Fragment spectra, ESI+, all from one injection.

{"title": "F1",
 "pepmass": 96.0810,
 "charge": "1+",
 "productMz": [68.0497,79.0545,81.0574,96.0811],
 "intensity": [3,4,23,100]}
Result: Likely formula C6H9N ([M+H]+, ion C6H10N+). (p = 0.94). RT = 642 s CE 30.
Assigned peaks: 68.0497 C4H6N+ (loss of C2H4) | 79.0545 C6H7+ (loss of NH3) | 96.0811 C6H10N+ precursor
Chance of each structure for C6H9N [M+H]+: 0.47 2,5-Dimethyl-1H-pyrrole, Cc1ccc(C)[nH]1 | 0.06 2,4-dimethyl-1H-pyrrole, Cc1c[nH]c(C)c1 | 0.05 2,3-dimethyl-1H-pyrrole, Cc1cc[nH]c1C | 0.03 3,4-dimethyl-1H-pyrrole, Cc1c[nH]cc1C | 0.39 other

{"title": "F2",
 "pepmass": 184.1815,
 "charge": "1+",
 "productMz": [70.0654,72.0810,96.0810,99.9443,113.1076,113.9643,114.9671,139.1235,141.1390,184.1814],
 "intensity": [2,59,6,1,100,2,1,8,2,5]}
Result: The ion is C10H22N3+. (p = 1.00). RT = 643 s CE 30.
Assigned peaks: 72.0810 C4H10N+ | 96.0810 C6H10N+ (loss of C4H12N2) | 113.1076 C6H13N2+ (loss of C4H9N) | 139.1235 C8H15N2+ (loss of C2H7N) | 184.1814 C10H22N3+ precursor

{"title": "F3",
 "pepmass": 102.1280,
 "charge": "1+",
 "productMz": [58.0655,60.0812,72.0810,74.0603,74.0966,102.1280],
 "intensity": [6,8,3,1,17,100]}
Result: The ion is C6H16N+. (p = 1.00). RT = 641 s CE 30.
Assigned peaks: 58.0655 C3H8N+ (loss of C3H8) | 60.0812 C3H10N+ (loss of C3H6) | 72.0810 C4H10N+ (loss of C2H6) | 74.0966 C4H12N+ (loss of C2H4) | 102.1280 C6H16N+ precursor

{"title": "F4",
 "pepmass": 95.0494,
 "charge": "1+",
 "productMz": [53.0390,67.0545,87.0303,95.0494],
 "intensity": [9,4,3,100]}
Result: The ion is C6H7O+. (p = 0.97). RT = 642 s CE 30.
Assigned peaks: 53.0390 C4H5+ (loss of C2H2O) | 67.0545 C5H7+ (loss of CO) | 95.0494 C6H7O+ precursor
Chance of each structure: 0.06 2-ethynylbut-3-enal, C#CC(C=C)C=O as [M+H]+ | 0.05 5-Methylfurfuryl alcohol, Cc1ccc(CO)o1 as [M+H-H2O]+ | 0.03 2-oxabicyclo[3.2.0]hepta-1(5),3-diene, c1cc2c(o1)CC2 as [M+H]+ | 0.86 other

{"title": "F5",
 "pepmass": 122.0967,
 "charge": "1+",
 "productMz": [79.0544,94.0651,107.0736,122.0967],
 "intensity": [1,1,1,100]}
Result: Likely formula C8H11N ([M+H]+, ion C8H12N+). (p = 0.94). RT = 643 s CE 30.
Assigned peaks: 79.0544 C6H7+ (loss of C2H5N) | 94.0651 C6H8N+ (loss of C2H4) | 107.0736 C7H9N+• | 122.0967 C8H12N+ precursor
Chance of each structure for C8H11N [M+H]+: 0.37 5-Ethyl-2-methylpyridine, CCc1ccc(C)nc1 | 0.11 2,5-Xylidine, Cc1ccc(C)c(N)c1 | 0.05 2,4,6-Trimethylpyridine, Cc1cc(C)nc(C)c1 | 0.47 other

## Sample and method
Species: Homo sapiens
Mass spectrometer: Thermo Q Exactive Plus Orbitrap
Study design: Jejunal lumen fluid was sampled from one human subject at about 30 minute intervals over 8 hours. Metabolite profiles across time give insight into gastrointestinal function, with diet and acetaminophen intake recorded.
Sample metadata: material: jejunum lumen supernatant; method: HILIC, positive mode; time: time point 16; factor: Time point 16
Title: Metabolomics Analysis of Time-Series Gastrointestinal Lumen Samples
